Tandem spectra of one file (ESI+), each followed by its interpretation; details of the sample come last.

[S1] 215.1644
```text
[57.0708,148] "C4H9+ (loss of C8H14O3)"
[69.0707,90] "C5H9+ (loss of C7H14O3)"
[71.0499,156] "C4H7O+ (loss of C8H16O2)"
[81.0706,132] "C6H9+ (loss of C6H14O3)"
[83.0863,89] "C6H11+ (loss of C6H12O3)"
[90.9485,77]
[95.0497,101] "C6H7O+ (loss of C6H16O2)"
[95.0863,133] "C7H11+ (loss of C5H12O3)"
[97.0654,201] "C6H9O+ (loss of C6H14O2)"
[99.0450,87] "C5H7O2+ (loss of C7H16O)"
[109.0655,124] "C7H9O+ (loss of C5H14O2)"
[109.1018,418] "C8H13+ (loss of C4H10O3)"
[111.0810,82] "C7H11O+ (loss of C5H12O2)"
[123.0809,231]
[126.9559,189]
[127.1122,999] "C8H15O+ (loss of C4H8O2)"
[137.0603,91]
[139.0759,106]
[144.9668,118]
[151.0757,110]
[155.0710,88]
[155.9711,108]
[169.0868,99]
[173.9818,137]
[179.0708,79]
[179.1070,77]
[180.0688,96]
[196.9207,104]
```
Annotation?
C12H23O3+; most likely C12H22O3 as [M+H]+. No structure assigned. Eluted at 7.1 min.

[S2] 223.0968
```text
[59.0500,58] "C3H7O+ (loss of C9H8O3)"
[95.0861,47] "C7H11+ (loss of C5H4O4)"
[97.0654,59] "C6H9O+ (loss of C6H6O3)"
[99.0447,94] "C5H7O2+ (loss of C7H8O2)"
[107.0861,64] "C8H11+ (loss of C4H4O4)"
[109.0653,55] "C7H9O+ (loss of C5H6O3)"
[111.0446,65] "C6H7O2+ (loss of C6H8O2)"
[113.0602,195] "C6H9O2+ (loss of C6H6O2)"
[119.0859,62] "C9H11+ (loss of C3H4O4)"
[121.1017,83] "C9H13+ (loss of C3H2O4)"
[123.0809,120] "C8H11O+ (loss of C4H4O3)"
[131.0859,46] "C10H11+ (loss of C2H4O4)"
[135.0807,46] "C9H11O+ (loss of C3H4O3)"
[135.1172,62] "C10H15+ (loss of C2O4)"
[137.0965,56] "C9H13O+ (loss of C3H2O3)"
[149.0237,999] "C8H5O3+ (loss of C4H10O)"
[149.0965,164] "C10H13O+ (loss of C2H2O3)"
[150.0270,57]
[159.1172,177]
[163.0757,50] "C10H11O2+ (loss of C2H4O2)"
[163.1121,92]
[165.0913,54] "C10H13O2+ (loss of C2H2O2)"
[177.0552,309] "C10H9O3+ (loss of C2H6O)"
[177.1278,187]
[187.1122,49]
[205.1227,120]
[206.0814,52]
[223.0956,108] "C12H15O4+ precursor"
```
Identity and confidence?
Ion formula C12H15O4+; adduct and structure open. Eluted at 8.6 min.

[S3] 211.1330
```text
[59.0500,584] "C3H7O+ (loss of C9H12O2)"
[85.0291,252] "C4H5O2+ (loss of C8H14O)"
[93.0706,350] "C7H9+ (loss of C5H10O3)"
[95.0862,386] "C7H11+ (loss of C5H8O3)"
[97.0655,999] "C6H9O+ (loss of C6H10O2)"
[99.0447,319] "C5H7O2+ (loss of C7H12O)"
[105.0340,421] "C7H5O+ (loss of C5H14O2)"
[107.0861,599] "C8H11+ (loss of C4H8O3)"
[109.0654,790] "C7H9O+ (loss of C5H10O2)"
[109.1017,536] "C8H13+ (loss of C4H6O3)"
[111.0446,398] "C6H7O2+ (loss of C6H12O)"
[111.0809,344] "C7H11O+ (loss of C5H8O2)"
[123.0809,896] "C8H11O+ (loss of C4H8O2)"
[133.1016,374] "C10H13+ (loss of C2H6O3)"
[135.0446,373]
[135.0808,563] "C9H11O+ (loss of C3H8O2)"
[149.0602,537] "C9H9O2+ (loss of C3H10O)"
[151.0757,992] "C9H11O2+ (loss of C3H8O)"
[151.1121,572] "C10H15O+ (loss of C2H4O2)"
[153.0550,643] "C8H9O3+ (loss of C4H10)"
[153.0913,549] "C9H13O2+ (loss of C3H6O)"
[165.0914,799] "C10H13O2+ (loss of C2H6O)"
[175.1121,324] "C12H15O+ (loss of 2 H2O)"
[177.0914,388] "C11H13O2+ (loss of CH6O)"
[193.0863,676]
[193.1226,512] "C12H17O2+ (loss of H2O)"
[195.1384,441]
[211.1320,323] "C12H19O3+ precursor"
```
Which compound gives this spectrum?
Ion formula C12H19O3+; adduct and structure open. Eluted at 8.4 min.

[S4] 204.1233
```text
[69.0707,75] "C5H9+ (loss of C4H9NO4)"
[81.0706,111] "C6H9+ (loss of C3H9NO4)"
[95.0862,129] "C7H11+ (loss of C2H7NO4)"
[97.0654,168] "C6H9O+ (loss of C3H9NO3)"
[99.0447,104] "C5H7O2+ (loss of C4H11NO2)"
[109.0653,588] "C7H9O+ (loss of C2H9NO3)"
[109.1017,112] "C8H13+ (loss of CH5NO4)"
[111.0446,93] "C6H7O2+ (loss of C3H11NO2)"
[115.0758,160] "C6H11O2+ (loss of C3H7NO2)"
[121.1017,74]
[123.0809,368] "C8H11O+ (loss of CH7NO3)"
[125.0601,91] "C7H9O2+ (loss of C2H9NO2)"
[127.0758,159] "C7H11O2+ (loss of C2H7NO2)"
[127.0895,117]
[128.9512,97]
[141.0913,502] "C8H13O2+ (loss of CH5NO2)"
[146.9615,73]
[149.0237,129]
[151.0758,288] "C9H11O2+ (loss of 2 H2O + NH3)"
[159.1169,90]
[163.1120,100]
[163.9406,239]
[169.0862,999] "C9H13O3+ (loss of H2O + NH3)"
[177.1280,70]
[181.9511,120]
[185.0856,117]
[186.0919,77]
[187.0970,686] "C9H15O4+ (loss of NH3)"
```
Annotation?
Ion formula C9H18NO4+; adduct and structure open. Eluted at 8.9 min.

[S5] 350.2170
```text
[55.0550,115] "C4H7+"
[57.0707,179] "C4H9+"
[59.0500,227] "C3H7O+"
[81.0706,166] "C6H9+"
[93.0705,131] "C7H9+"
[95.0862,297] "C7H11+"
[97.0655,999] "C6H9O+"
[99.0447,304] "C5H7O2+"
[101.0603,477] "C5H9O2+"
[107.0859,114] "C8H11+"
[109.0652,301] "C7H9O+"
[109.1017,139] "C8H13+"
[111.0449,139] "C6H7O2+"
[111.0810,303] "C7H11O+"
[113.0603,190] "C6H9O2+"
[115.0758,501] "C6H11O2+"
[121.1015,204] "C9H13+"
[123.0808,625] "C8H11O+"
[125.0601,233] "C7H9O2+"
[127.0758,107] "C7H11O2+"
[131.0707,372] "C6H11O3+"
[137.0964,160] "C9H13O+"
[139.0755,200] "C8H11O2+"
[149.0237,237] "C8H5O3+"
[151.0754,127] "C9H11O2+ (loss of C7H21NO5)"
[169.0862,312] "C9H13O3+ (loss of C7H19NO4)"
[183.1022,139] "C10H15O3+ (loss of C6H17NO4)"
[236.9854,107]
```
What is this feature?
C16H32NO7+; most likely C16H28O7 as [M+NH4]+. No structure assigned. Eluted at 8.8 min.

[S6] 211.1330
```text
[57.0344,73] "C3H5O+ (loss of C9H14O2)"
[59.0500,999] "C3H7O+ (loss of C9H12O2)"
[60.0534,59]
[93.0705,23]
[95.0862,23]
[99.0447,33]
[105.0341,45] "C7H5O+ (loss of C5H14O2)"
[107.0861,36]
[109.0653,57] "C7H9O+ (loss of C5H10O2)"
[109.1017,28]
[117.0915,236] "C6H13O2+ (loss of C6H6O)"
[118.0949,29]
[123.0810,47] "C8H11O+ (loss of C4H8O2)"
[131.0735,39]
[133.1016,26]
[135.0808,32]
[149.0298,27]
[149.0602,47] "C9H9O2+ (loss of C3H10O)"
[151.0757,116] "C9H11O2+ (loss of C3H8O)"
[151.1120,47] "C10H15O+ (loss of C2H4O2)"
[153.0550,93] "C8H9O3+ (loss of C4H10)"
[153.0911,43] "C9H13O2+ (loss of C3H6O)"
[164.0531,87]
[165.0564,38]
[165.0913,40]
[193.0863,75]
[193.1237,39]
[193.1447,67]
```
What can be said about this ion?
C12H19O3+; most likely C12H18O3 as [M+H]+. No structure assigned. Eluted at 7.8 min.

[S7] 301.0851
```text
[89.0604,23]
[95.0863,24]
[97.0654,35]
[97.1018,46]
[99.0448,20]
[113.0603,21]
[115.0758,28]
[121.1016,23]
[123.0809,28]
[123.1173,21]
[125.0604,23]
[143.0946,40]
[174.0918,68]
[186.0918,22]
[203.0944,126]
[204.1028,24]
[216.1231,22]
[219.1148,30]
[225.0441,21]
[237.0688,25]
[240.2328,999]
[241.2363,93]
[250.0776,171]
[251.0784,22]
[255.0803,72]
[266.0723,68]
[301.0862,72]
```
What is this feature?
Not annotated. Eluted at 7.6 min.

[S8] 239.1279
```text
[57.0708,180] "C4H9+ (loss of C9H10O4)"
[59.0500,372] "C3H7O+ (loss of C10H12O3)"
[81.0706,717] "C6H9+ (loss of C7H10O4)"
[89.0604,216] "C4H9O2+ (loss of C9H10O2)"
[95.0863,243] "C7H11+ (loss of C6H8O4)"
[97.0655,338] "C6H9O+ (loss of C7H10O3)"
[98.0971,366]
[101.0604,505] "C5H9O2+ (loss of C8H10O2)"
[105.0340,325] "C7H5O+ (loss of C6H14O3)"
[109.0653,440] "C7H9O+ (loss of C6H10O3)"
[109.1019,199] "C8H13+ (loss of C5H6O4)"
[111.0447,337] "C6H7O2+ (loss of C7H12O2)"
[121.1017,856] "C9H13+ (loss of C4H6O4)"
[123.0809,999] "C8H11O+ (loss of C5H8O3)"
[125.0604,227] "C7H9O2+ (loss of C6H10O2)"
[137.0965,235] "C9H13O+ (loss of C4H6O3)"
[151.1122,311] "C10H15O+ (loss of C3H4O3)"
[161.0964,247] "C11H13O+ (loss of C2H6O3)"
[163.0759,511] "C10H11O2+ (loss of C3H8O2)"
[163.1121,227] "C11H15O+ (loss of C2H4O3)"
[175.1122,193] "C12H15O+ (loss of CH2O2 + H2O)"
[179.1070,402] "C11H15O2+ (loss of C2H4O2)"
[181.0864,632] "C10H13O3+ (loss of C3H6O)"
[181.1225,796] "C11H17O2+ (loss of C2H2O2)"
[193.0852,385]
[221.1175,360] "C13H17O3+ (loss of H2O)"
[222.1492,517]
[239.1263,394] "C13H19O4+ precursor"
```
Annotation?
C13H19O4+; most likely C13H18O4 as [M+H]+. No structure assigned. Eluted at 8.5 min.

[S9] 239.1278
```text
[57.0708,79] "C4H9+ (loss of C9H10O4)"
[59.0500,339] "C3H7O+ (loss of C10H12O3)"
[81.0707,87] "C6H9+ (loss of C7H10O4)"
[89.0604,310] "C4H9O2+ (loss of C9H10O2)"
[93.0706,169] "C7H9+ (loss of C6H10O4)"
[95.0863,140] "C7H11+ (loss of C6H8O4)"
[97.0655,148] "C6H9O+ (loss of C7H10O3)"
[101.0604,176] "C5H9O2+ (loss of C8H10O2)"
[105.0341,343] "C7H5O+ (loss of C6H14O3)"
[109.0654,106] "C7H9O+ (loss of C6H10O3)"
[109.1016,117] "C8H13+ (loss of C5H6O4)"
[111.0811,119] "C7H11O+ (loss of C6H8O3)"
[113.0603,143] "C6H9O2+ (loss of C7H10O2)"
[115.0760,124] "C6H11O2+ (loss of C7H8O2)"
[117.0916,85] "C6H13O2+ (loss of C7H6O2)"
[123.0810,145] "C8H11O+ (loss of C5H8O3)"
[125.0616,83]
[129.0703,999] "C10H9+ (loss of C3H10O4)"
[133.0865,95] "C6H13O3+ (loss of C7H6O)"
[133.1017,86] "C10H13+ (loss of C3H6O4)"
[142.0781,278] "C11H10+•"
[157.1015,254] "C12H13+ (loss of CH6O4)"
[161.0967,81] "C11H13O+ (loss of C2H6O3)"
[163.0758,244] "C10H11O2+ (loss of C3H8O2)"
[175.1122,160] "C12H15O+ (loss of CH2O2 + H2O)"
[181.0859,108] "C10H13O3+ (loss of C3H6O)"
[193.1223,90] "C12H17O2+ (loss of CH2O2)"
[239.1273,85] "C13H19O4+ precursor"
```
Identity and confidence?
Ion formula probably C13H19O4+. Eluted at 7.4 min.

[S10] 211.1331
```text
[59.0500,285] "C3H7O+ (loss of C9H12O2)"
[88.0223,539]
[93.0706,299] "C7H9+ (loss of C5H10O3)"
[95.0862,365] "C7H11+ (loss of C5H8O3)"
[97.0655,379] "C6H9O+ (loss of C6H10O2)"
[105.0341,406] "C7H5O+ (loss of C5H14O2)"
[107.0861,631] "C8H11+ (loss of C4H8O3)"
[109.0653,739] "C7H9O+ (loss of C5H10O2)"
[109.1017,382] "C8H13+ (loss of C4H6O3)"
[111.0446,401] "C6H7O2+ (loss of C6H12O)"
[111.0810,497] "C7H11O+ (loss of C5H8O2)"
[121.1017,226] "C9H13+ (loss of C3H6O3)"
[123.0420,244]
[123.0809,999] "C8H11O+ (loss of C4H8O2)"
[123.1172,315] "C9H15+ (loss of C3H4O3)"
[133.1015,323] "C10H13+ (loss of C2H6O3)"
[135.0809,324] "C9H11O+ (loss of C3H8O2)"
[137.0964,236] "C9H13O+ (loss of C3H6O2)"
[147.1172,315] "C11H15+ (loss of CH2O2 + H2O)"
[149.0602,462] "C9H9O2+ (loss of C3H10O)"
[151.0758,741] "C9H11O2+ (loss of C3H8O)"
[151.1121,602] "C10H15O+ (loss of C2H4O2)"
[153.0551,650] "C8H9O3+ (loss of C4H10)"
[153.0913,611] "C9H13O2+ (loss of C3H6O)"
[165.0914,571] "C10H13O2+ (loss of C2H6O)"
[175.1121,387] "C12H15O+ (loss of 2 H2O)"
[193.0865,495]
[193.1227,549] "C12H17O2+ (loss of H2O)"
```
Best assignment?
Ion formula C12H19O3+; adduct and structure open. Eluted at 8.9 min.

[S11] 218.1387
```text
[69.0707,305] "C5H9+ (loss of C5H11NO4)"
[83.0863,149] "C6H11+ (loss of C4H9NO4)"
[89.0604,187] "C4H9O2+ (loss of C6H11NO2)"
[95.0862,295] "C7H11+ (loss of C3H9NO4)"
[97.0655,166] "C6H9O+ (loss of C4H11NO3)"
[101.0603,181] "C5H9O2+ (loss of C5H11NO2)"
[109.1017,128] "C8H13+ (loss of C2H7NO4)"
[111.0446,659] "C6H7O2+ (loss of C4H13NO2)"
[111.0810,225] "C7H11O+ (loss of C3H9NO3)"
[111.1173,245] "C8H15+ (loss of C2H5NO4)"
[113.0603,116] "C6H9O2+ (loss of C4H11NO2)"
[113.0966,173] "C7H13O+ (loss of C3H7NO3)"
[123.0809,398] "C8H11O+ (loss of C2H9NO3)"
[125.0965,224] "C8H13O+ (loss of C2H7NO3)"
[129.0551,184] "C6H9O3+ (loss of C4H11NO)"
[137.0965,215] "C9H13O+ (loss of CH7NO3)"
[153.0914,254] "C9H13O2+ (loss of CH7NO2)"
[155.0707,616] "C8H11O3+ (loss of C2H9NO)"
[155.1069,321] "C9H15O2+ (loss of CH5NO2)"
[165.0914,828] "C10H13O2+ (loss of 2 H2O + NH3)"
[173.0814,693] "C8H13O4+ (loss of C2H7N)"
[174.0844,115]
[176.9720,118]
[176.9848,153]
[183.1021,999] "C10H15O3+ (loss of H2O + NH3)"
[194.9412,167]
[199.0969,128]
[201.1123,242] "C10H17O4+ (loss of NH3)"
```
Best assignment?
Ion formula C10H20NO4+; adduct and structure open. Eluted at 8.4 min.

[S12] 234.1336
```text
[59.0500,126] "C3H7O+ (loss of C7H13NO4)"
[83.0862,204] "C6H11+ (loss of C4H9NO5)"
[95.0862,165] "C7H11+ (loss of C3H9NO5)"
[97.0655,586] "C6H9O+ (loss of C4H11NO4)"
[97.1020,133] "C7H13+ (loss of C3H7NO5)"
[99.0448,972] "C5H7O2+ (loss of C5H13NO3)"
[111.0446,713] "C6H7O2+ (loss of C4H13NO3)"
[111.0810,801] "C7H11O+ (loss of C3H9NO4)"
[113.0604,276] "C6H9O2+ (loss of C4H11NO3)"
[115.0760,136] "C6H11O2+ (loss of C4H9NO3)"
[121.1018,184] "C9H13+ (loss of CH7NO5)"
[123.0808,132] "C8H11O+ (loss of C2H9NO4)"
[125.0966,632] "C8H13O+ (loss of C2H7NO4)"
[127.0758,148] "C7H11O2+ (loss of C3H9NO3)"
[129.0916,188] "C7H13O2+ (loss of C3H7NO3)"
[135.0812,142] "C9H11O+ (loss of CH9NO4)"
[139.0758,523] "C8H11O2+ (loss of C2H9NO3)"
[143.1070,204] "C8H15O2+ (loss of C2H5NO3)"
[153.0914,775] "C9H13O2+ (loss of CH7NO3)"
[155.0707,176] "C8H11O3+ (loss of C2H9NO2)"
[157.0863,411] "C8H13O3+ (loss of C2H7NO2)"
[163.0754,141] "C10H11O2+ (loss of H9NO3)"
[171.1022,947]
[173.0811,301] "C8H13O4+ (loss of C2H7NO)"
[181.0864,548] "C10H13O3+ (loss of 2 H2O + NH3)"
[186.0920,206]
[199.0969,999] "C10H15O4+ (loss of H2O + NH3)"
[217.1074,482] "C10H17O5+ (loss of NH3)"
```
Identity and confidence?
C10H20NO5+; most likely C10H16O5 as [M+NH4]+. No structure assigned. Eluted at 8.1 min.

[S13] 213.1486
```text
[93.0705,351] "C7H9+ (loss of C5H12O3)"
[95.0497,259] "C6H7O+ (loss of C6H14O2)"
[95.0862,592] "C7H11+ (loss of C5H10O3)"
[97.0654,854] "C6H9O+ (loss of C6H12O2)"
[101.0603,397] "C5H9O2+ (loss of C7H12O)"
[107.0860,805] "C8H11+ (loss of C4H10O3)"
[109.0653,238] "C7H9O+ (loss of C5H12O2)"
[109.1017,386] "C8H13+ (loss of C4H8O3)"
[111.0810,457] "C7H11O+ (loss of C5H10O2)"
[113.0602,330] "C6H9O2+ (loss of C6H12O)"
[115.0758,912] "C6H11O2+ (loss of C6H10O)"
[119.0860,195] "C9H11+ (loss of C3H10O3)"
[121.1016,333] "C9H13+ (loss of C3H8O3)"
[123.0809,274] "C8H11O+ (loss of C4H10O2)"
[135.0808,383] "C9H11O+ (loss of C3H10O2)"
[135.1171,306] "C10H15+ (loss of C2H6O3)"
[137.0603,187]
[137.0964,999] "C9H13O+ (loss of C3H8O2)"
[139.0757,337] "C8H11O2+ (loss of C4H10O)"
[149.0965,655] "C10H13O+ (loss of C2H8O2)"
[149.1328,261] "C11H17+ (loss of CH2O2 + H2O)"
[153.0913,795] "C9H13O2+ (loss of C3H8O)"
[155.0707,287] "C8H11O3+ (loss of C4H10)"
[155.1069,783] "C9H15O2+ (loss of C3H6O)"
[159.1172,245] "C12H15+ (loss of 3 H2O)"
[177.0914,689]
[195.1020,572]
[213.1461,239]
```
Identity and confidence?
C12H21O3+; most likely C12H20O3 as [M+H]+. No structure assigned. Eluted at 8.5 min.

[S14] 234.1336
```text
[57.0708,84] "C4H9+ (loss of C6H11NO5)"
[89.0603,91] "C4H9O2+ (loss of C6H11NO3)"
[95.0863,80] "C7H11+ (loss of C3H9NO5)"
[97.0655,284] "C6H9O+ (loss of C4H11NO4)"
[101.0603,92] "C5H9O2+ (loss of C5H11NO3)"
[103.0398,63] "C4H7O3+ (loss of C6H13NO2)"
[111.0446,169] "C6H7O2+ (loss of C4H13NO3)"
[111.0810,67] "C7H11O+ (loss of C3H9NO4)"
[111.1174,86] "C8H15+ (loss of C2H5NO5)"
[115.0759,667] "C6H11O2+ (loss of C4H9NO3)"
[116.0792,97]
[123.0810,140] "C8H11O+ (loss of C2H9NO4)"
[129.0551,76] "C6H9O3+ (loss of C4H11NO2)"
[139.0760,60] "C8H11O2+ (loss of C2H9NO3)"
[146.9620,62]
[153.0913,62] "C9H13O2+ (loss of CH7NO3)"
[155.0706,214] "C8H11O3+ (loss of C2H9NO2)"
[163.1120,93]
[164.9722,72]
[171.1024,68]
[173.0813,470] "C8H13O4+ (loss of C2H7NO)"
[175.1122,70]
[177.0706,89]
[179.1070,129]
[199.0971,251] "C10H15O4+ (loss of H2O + NH3)"
[217.1075,999] "C10H17O5+ (loss of NH3)"
[217.1949,66]
[218.1109,75]
```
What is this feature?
Ion formula C10H20NO5+; adduct and structure open. Eluted at 7.6 min.

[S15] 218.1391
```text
[69.0707,309] "C5H9+ (loss of C5H11NO4)"
[70.0659,119]
[86.0972,597]
[89.0604,283] "C4H9O2+ (loss of C6H11NO2)"
[95.0862,126] "C7H11+ (loss of C3H9NO4)"
[97.0655,136] "C6H9O+ (loss of C4H11NO3)"
[99.0810,113] "C6H11O+ (loss of C4H9NO3)"
[100.0400,298]
[101.0604,222] "C5H9O2+ (loss of C5H11NO2)"
[111.0446,552] "C6H7O2+ (loss of C4H13NO2)"
[111.0811,115] "C7H11O+ (loss of C3H9NO3)"
[111.1174,338] "C8H15+ (loss of C2H5NO4)"
[120.0813,269]
[121.1016,147] "C9H13+ (loss of CH7NO4)"
[123.0809,579] "C8H11O+ (loss of C2H9NO3)"
[129.0551,217] "C6H9O3+ (loss of C4H11NO)"
[155.0706,866] "C8H11O3+ (loss of C2H9NO)"
[156.0739,143]
[165.0912,144] "C10H13O2+ (loss of 2 H2O + NH3)"
[173.0813,999] "C8H13O4+ (loss of C2H7N)"
[174.0136,189]
[174.0845,194]
[176.9718,137]
[176.9846,224]
[183.1021,349] "C10H15O3+ (loss of H2O + NH3)"
[194.9412,181]
[199.0970,147]
[204.0482,252]
```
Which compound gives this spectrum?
Ion formula C10H20NO4+; adduct and structure open. Eluted at 7.8 min.

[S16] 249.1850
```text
[57.0708,81] "C4H9+ (loss of C12H16O2)"
[59.0500,112] "C3H7O+ (loss of C13H18O)"
[79.0549,77] "C6H7+ (loss of C10H18O2)"
[81.0706,122] "C6H9+ (loss of C10H16O2)"
[95.0862,127] "C7H11+ (loss of C9H14O2)"
[97.0654,76] "C6H9O+ (loss of C10H16O)"
[102.0919,117]
[116.0713,71]
[116.1075,86]
[121.1017,81] "C9H13+ (loss of C7H12O2)"
[123.1173,127] "C9H15+ (loss of C7H10O2)"
[133.0179,96]
[150.0679,315] "C9H10O2+•"
[160.1252,98]
[161.0965,999] "C11H13O+ (loss of C5H12O)"
[162.1001,71]
[169.0868,150]
[171.0915,114]
[176.1199,71]
[185.1072,88]
[186.0917,111]
[191.0163,173]
[191.0594,131]
[195.0667,73]
[231.0228,136]
[231.2115,80]
[232.0435,137]
[247.0862,70]
```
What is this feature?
Ion formula C16H25O2+; adduct and structure open. Eluted at 7.1 min.
Structure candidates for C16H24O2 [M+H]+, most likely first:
2,5-bis(2-methylbutan-2-yl)cyclohexa-2,5-diene-1,4-dione, CCC(C)(C)C1=CC(=O)C(C(C)(C)CC)=CC1=O, p=29%
1-(2,2-dimethyl-3H-1-benzofuran-5-yl)-2-methylpentan-1-ol, CCCC(C)C(O)c1ccc2c(c1)CC(C)(C)O2, p=4%
CC(C)C(C)C(O)c1ccc2c(c1)CC(C)(C)O2, p=4%
none of these, p=63%

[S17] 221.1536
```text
[57.0707,618] "C4H9+ (loss of C10H12O2)"
[87.0447,290] "C4H7O2+ (loss of C10H14)"
[88.0607,323]
[95.0862,492] "C7H11+ (loss of C7H10O2)"
[97.0654,925] "C6H9O+ (loss of C8H12O)"
[99.0811,362] "C6H11O+ (loss of C8H10O)"
[109.0654,309] "C7H9O+ (loss of C7H12O)"
[109.1018,320] "C8H13+ (loss of C6H8O2)"
[111.0809,611] "C7H11O+ (loss of C7H10O)"
[115.0759,999] "C6H11O2+ (loss of C8H10)"
[121.1016,345] "C9H13+ (loss of C5H8O2)"
[123.0447,362] "C7H7O2+ (loss of C7H14)"
[123.0809,418] "C8H11O+ (loss of C6H10O)"
[125.0601,463] "C7H9O2+ (loss of C7H12)"
[137.0965,491] "C9H13O+ (loss of C5H8O)"
[153.0912,297] "C9H13O2+ (loss of C5H8)"
[161.0124,346]
[161.0965,698] "C11H13O+ (loss of C3H8O)"
[165.0914,452] "C10H13O2+ (loss of C4H8)"
[175.1121,324] "C12H15O+ (loss of C2H6O)"
[175.1485,389] "C13H19+ (loss of CH2O2)"
[179.1069,301] "C11H15O2+ (loss of C3H6)"
[185.0347,294]
[193.1591,667] "C13H21O+ (loss of CO)"
[194.1907,308]
[198.0821,491]
[203.0910,284]
[221.1532,475] "C14H21O2+ precursor"
```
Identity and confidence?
Ion formula C14H21O2+; adduct and structure open. Eluted at 8.7 min.

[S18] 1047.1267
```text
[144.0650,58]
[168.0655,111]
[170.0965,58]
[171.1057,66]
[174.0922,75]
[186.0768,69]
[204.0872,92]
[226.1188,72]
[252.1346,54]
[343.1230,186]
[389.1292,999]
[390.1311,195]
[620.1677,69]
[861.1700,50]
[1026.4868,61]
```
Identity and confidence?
No annotation. Eluted at 8.2 min.

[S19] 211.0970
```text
[59.0500,341] "C3H7O+ (loss of C8H8O3)"
[88.0223,761]
[92.1109,403]
[93.0706,321] "C7H9+ (loss of C4H6O4)"
[95.0862,466] "C7H11+ (loss of C4H4O4)"
[97.0655,515] "C6H9O+ (loss of C5H6O3)"
[105.0340,417] "C7H5O+ (loss of C4H10O3)"
[107.0861,676] "C8H11+ (loss of C3H4O4)"
[109.0653,683] "C7H9O+ (loss of C4H6O3)"
[109.1017,382] "C8H13+ (loss of C3H2O4)"
[111.0445,396] "C6H7O2+ (loss of C5H8O2)"
[111.0809,561] "C7H11O+ (loss of C4H4O3)"
[123.0422,347]
[123.0809,999] "C8H11O+ (loss of C3H4O3)"
[123.1172,292] "C9H15+ (loss of C2O4)"
[133.1015,322] "C10H13+ (loss of CH2O4)"
[135.0808,333] "C9H11O+ (loss of C2H4O3)"
[147.1171,341]
[149.0601,490] "C9H9O2+ (loss of C2H6O2)"
[151.0757,797] "C9H11O2+ (loss of C2H4O2)"
[151.1121,591]
[153.0549,571] "C8H9O3+ (loss of C3H6O)"
[153.0912,593] "C9H13O2+ (loss of C2H2O2)"
[165.0913,625] "C10H13O2+ (loss of CH2O2)"
[175.1120,420]
[193.0865,488] "C11H13O3+ (loss of H2O)"
[193.1226,551]
[211.0962,346] "C11H15O4+ precursor"
```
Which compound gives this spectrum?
C11H15O4+; most likely C11H14O4 as [M+H]+. No structure assigned. Eluted at 8.8 min.
Structure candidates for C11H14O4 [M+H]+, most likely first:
COc1ccc(CCC(=O)O)cc1OC, p=12%
none of these, p=88%

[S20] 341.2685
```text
[57.0708,133] "C4H9+"
[58.0422,54]
[59.0499,44] "C3H7O+"
[71.0863,177] "C5H11+"
[73.0292,248] "C3H5O2+"
[80.0551,159]
[87.0448,120] "C4H7O2+"
[89.0604,848]
[90.0636,86]
[95.0862,46] "C7H11+"
[97.0654,66] "C6H9O+"
[99.0083,999] "C4H3O3+"
[100.0115,32]
[102.0681,88]
[103.0394,41] "C4H7O3+"
[113.0600,43] "C6H9O2+"
[115.0756,31]
[117.0187,686] "C4H5O4+"
[123.0808,57] "C8H11O+"
[124.0813,39]
[125.0599,31]
[133.0863,261]
[134.0892,56]
[139.0760,42] "C8H11O2+"
[177.1128,35]
[183.0636,44]
[209.0792,61]
[323.0175,96]
```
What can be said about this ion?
C20H37O4+; most likely C20H36O4 as [M+H]+. No structure assigned. Likely class: Fatty Acyls. Eluted at 8.0 min.

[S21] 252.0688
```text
[59.0490,41] "C3H7O+ (loss of C9H7NO2S)"
[87.0437,25]
[89.0593,39]
[90.9483,20]
[97.0654,17]
[98.9847,40]
[103.0396,58] "C4H7O3+ (loss of C8H7NS)"
[103.0760,15]
[107.9510,18]
[115.0759,21]
[121.0864,30]
[125.9615,17]
[131.0707,28]
[133.0863,36]
[133.9665,25]
[151.9770,27]
[152.0470,28]
[161.9977,104]
[163.9770,55]
[167.9941,23]
[171.1046,39]
[207.1232,24]
[237.0459,760] "C11H11NO3S+•"
[238.0491,64]
[252.0696,999] "C12H14NO3S+ precursor"
```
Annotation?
C12H14NO3S+; most likely C12H13NO3S as [M+H]+. No structure assigned. Likely class: Naphthalenes. Eluted at 7.2 min.
Structure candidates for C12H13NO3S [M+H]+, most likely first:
Dansyl acid, CN(C)c1cccc2c(S(=O)(=O)O)cccc12, p=50%
5-(dimethylamino)-2-naphthalenesulfonic acid, CN(C)c1cccc2cc(S(=O)(=O)O)ccc12, p=4%
none of these, p=46%

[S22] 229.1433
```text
[81.0707,158] "C6H9+ (loss of C6H12O4)"
[83.0863,167] "C6H11+ (loss of C6H10O4)"
[93.0706,242] "C7H9+ (loss of C5H12O4)"
[95.0499,193] "C6H7O+ (loss of C6H14O3)"
[95.0862,362] "C7H11+ (loss of C5H10O4)"
[97.0655,673] "C6H9O+ (loss of C6H12O3)"
[107.0861,445] "C8H11+ (loss of C4H10O4)"
[108.0451,165]
[109.0653,262] "C7H9O+ (loss of C5H12O3)"
[109.1017,221] "C8H13+ (loss of C4H8O4)"
[111.0810,295] "C7H11O+ (loss of C5H10O3)"
[113.0602,389] "C6H9O2+ (loss of C6H12O2)"
[115.0759,346] "C6H11O2+ (loss of C6H10O2)"
[121.1018,202] "C9H13+ (loss of C3H8O4)"
[123.0809,999] "C8H11O+ (loss of C4H10O3)"
[125.0966,167] "C8H13O+ (loss of C4H8O3)"
[131.0707,386] "C6H11O3+ (loss of C6H10O)"
[133.1017,189] "C10H13+ (loss of C2H8O4)"
[135.0810,195] "C9H11O+ (loss of C3H10O3)"
[147.1174,161] "C11H15+ (loss of CH6O4)"
[151.0757,163] "C9H11O2+ (loss of C3H10O2)"
[151.1123,159] "C10H15O+ (loss of C2H6O3)"
[153.0913,336] "C9H13O2+ (loss of C3H8O2)"
[165.0914,154] "C10H13O2+ (loss of C2H8O2)"
[171.1022,324]
[172.9902,149]
[175.1121,158] "C12H15O+ (loss of 3 H2O)"
[189.9924,149]
```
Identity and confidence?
Ion formula C12H21O4+; adduct and structure open. Eluted at 8.4 min.

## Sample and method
Source given for the study: environmental samples
Material: fracking fluid
Method: amino acid targeted analysis
Project: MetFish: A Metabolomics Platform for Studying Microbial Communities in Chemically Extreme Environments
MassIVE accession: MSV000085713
